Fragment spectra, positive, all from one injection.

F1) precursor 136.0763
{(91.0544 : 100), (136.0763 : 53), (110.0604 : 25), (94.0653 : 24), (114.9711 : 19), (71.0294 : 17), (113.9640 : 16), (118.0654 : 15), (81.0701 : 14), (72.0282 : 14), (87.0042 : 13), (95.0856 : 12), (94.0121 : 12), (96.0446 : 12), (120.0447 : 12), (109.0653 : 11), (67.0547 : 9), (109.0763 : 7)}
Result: The ion is C8H10NO+. Eluted at 1.5 min.

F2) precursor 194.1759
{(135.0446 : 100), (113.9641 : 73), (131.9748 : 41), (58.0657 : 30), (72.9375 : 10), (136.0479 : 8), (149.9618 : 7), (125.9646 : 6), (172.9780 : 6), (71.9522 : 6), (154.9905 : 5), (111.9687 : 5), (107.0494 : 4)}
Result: Unknown. Eluted at 1.6 min.

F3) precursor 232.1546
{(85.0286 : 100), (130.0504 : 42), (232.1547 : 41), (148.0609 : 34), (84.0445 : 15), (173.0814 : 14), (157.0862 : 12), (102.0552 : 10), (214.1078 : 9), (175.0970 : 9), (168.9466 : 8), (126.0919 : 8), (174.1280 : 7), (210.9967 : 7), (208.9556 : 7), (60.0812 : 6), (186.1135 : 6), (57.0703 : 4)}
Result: Lipid: CAR 4:0 (C11H21NO4, [M+H]+). Branching and the place of the chain on the backbone are not determined. Eluted at 1.6 min.

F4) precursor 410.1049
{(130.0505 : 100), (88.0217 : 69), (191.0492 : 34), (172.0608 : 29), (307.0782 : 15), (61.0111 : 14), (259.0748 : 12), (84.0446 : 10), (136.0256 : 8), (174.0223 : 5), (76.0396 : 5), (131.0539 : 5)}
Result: Ion C14H24N3O7S2+, likely [M+H]+ of C14H23N3O7S2; structure open. Likely class: Carboxylic acids and derivatives. Eluted at 1.7 min.
Ranked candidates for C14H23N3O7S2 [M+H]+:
CSCSCC(NC(=O)CCC(NC(C)=O)C(=O)O)C(=O)NCC(=O)O (in silico), p=0.21
CSCSCC(NC(=O)C(CCC(=O)O)NC(C)=O)C(=O)NCC(=O)O, p=0.08
not listed, p=0.71

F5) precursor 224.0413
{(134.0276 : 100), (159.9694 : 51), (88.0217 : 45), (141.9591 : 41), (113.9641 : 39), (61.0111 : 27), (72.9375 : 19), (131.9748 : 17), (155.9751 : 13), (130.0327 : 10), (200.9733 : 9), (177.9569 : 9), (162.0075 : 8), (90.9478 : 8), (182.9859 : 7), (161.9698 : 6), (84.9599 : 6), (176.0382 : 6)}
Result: Ion C7H14NO3S2+, likely [M+H]+ of C7H13NO3S2; structure open. Likely class: Carboxylic acids and derivatives. Eluted at 1.7 min.
Ranked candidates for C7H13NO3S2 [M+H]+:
2-acetamido-3-(methylsulfanylmethylsulfanyl)propanoic acid, CSCSCC(NC(C)=O)C(=O)O, p=0.41
2-acetamido-4-(methyldisulfanyl)butanoic acid, CSSCCC(NC(C)=O)C(=O)O, p=0.04
not listed, p=0.55

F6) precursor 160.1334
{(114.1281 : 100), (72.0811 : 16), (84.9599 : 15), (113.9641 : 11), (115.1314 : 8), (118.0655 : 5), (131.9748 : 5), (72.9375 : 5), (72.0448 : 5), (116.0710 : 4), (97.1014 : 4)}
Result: The ion is C8H18NO2+. Likely class: Carboxylic acids and derivatives. Eluted at 1.7 min.

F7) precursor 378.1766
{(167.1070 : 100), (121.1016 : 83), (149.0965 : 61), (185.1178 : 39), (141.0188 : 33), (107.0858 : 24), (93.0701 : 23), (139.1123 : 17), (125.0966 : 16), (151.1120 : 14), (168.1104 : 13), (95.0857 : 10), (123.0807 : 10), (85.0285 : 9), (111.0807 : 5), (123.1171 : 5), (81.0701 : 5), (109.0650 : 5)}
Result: Ion C16H28NO9+, likely [M+NH4]+ of C16H24O9; structure open. Eluted at 1.9 min.

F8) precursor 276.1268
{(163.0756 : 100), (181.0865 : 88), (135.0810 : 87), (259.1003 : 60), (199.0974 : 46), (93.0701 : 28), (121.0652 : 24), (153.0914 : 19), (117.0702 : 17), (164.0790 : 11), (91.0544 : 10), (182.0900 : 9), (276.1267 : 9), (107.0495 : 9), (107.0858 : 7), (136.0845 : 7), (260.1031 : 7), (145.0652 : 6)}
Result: The ion is C12H22NO4S+. Eluted at 2.0 min.

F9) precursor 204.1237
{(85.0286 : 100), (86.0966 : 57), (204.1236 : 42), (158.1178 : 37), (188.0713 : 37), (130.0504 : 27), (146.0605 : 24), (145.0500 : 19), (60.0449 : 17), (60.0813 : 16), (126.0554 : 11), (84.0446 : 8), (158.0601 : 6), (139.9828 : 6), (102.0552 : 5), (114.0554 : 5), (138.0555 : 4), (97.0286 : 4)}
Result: The ion is C9H18NO4+. Eluted at 2.2 min.

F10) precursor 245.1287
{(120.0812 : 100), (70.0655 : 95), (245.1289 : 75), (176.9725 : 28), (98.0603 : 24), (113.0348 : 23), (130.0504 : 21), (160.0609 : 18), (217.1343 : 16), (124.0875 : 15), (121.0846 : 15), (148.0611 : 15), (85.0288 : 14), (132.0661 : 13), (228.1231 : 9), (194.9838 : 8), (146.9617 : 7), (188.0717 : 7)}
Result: The ion is C14H17N2O2+. Likely class: Carboxylic acids and derivatives. Eluted at 2.4 min.
Ranked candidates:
cyclo(L-Phe-D-Pro), O=C1NC(Cc2ccccc2)C(=O)N2CCCC12 as [M+H]+, p=0.28
Prolylyphenylalanine, O=C(O)C(Cc1ccccc1)NC(=O)C1CCCN1 as [M+H-H2O]+, p=0.07
not listed, p=0.65

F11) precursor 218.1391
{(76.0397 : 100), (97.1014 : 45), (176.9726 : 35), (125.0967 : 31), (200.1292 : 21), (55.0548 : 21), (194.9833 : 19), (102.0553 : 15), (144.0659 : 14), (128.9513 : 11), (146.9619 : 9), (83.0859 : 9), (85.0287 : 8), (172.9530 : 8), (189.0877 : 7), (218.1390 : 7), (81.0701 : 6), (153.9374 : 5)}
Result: The ion is C10H20NO4+. Likely class: Carboxylic acids and derivatives. Eluted at 2.5 min.

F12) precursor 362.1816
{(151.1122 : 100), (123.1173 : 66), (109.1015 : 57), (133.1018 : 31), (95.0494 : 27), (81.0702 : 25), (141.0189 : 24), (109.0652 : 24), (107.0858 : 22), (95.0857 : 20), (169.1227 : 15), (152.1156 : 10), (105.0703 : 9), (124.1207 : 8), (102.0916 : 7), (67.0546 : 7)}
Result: Ion C16H28NO8+, likely [M+NH4]+ of C16H24O8; structure open. Eluted at 2.5 min.

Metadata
Source: Mus musculus
Instrument: Q Exactive
Preparation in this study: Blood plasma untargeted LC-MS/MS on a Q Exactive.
Sample: time: 10 weeks; material: blood plasma
Study: 2017 Mouse intermittent hypoxia (IH) - Blood plasma
Keywords: intermittent hypoxia, Blood plasma
Accession: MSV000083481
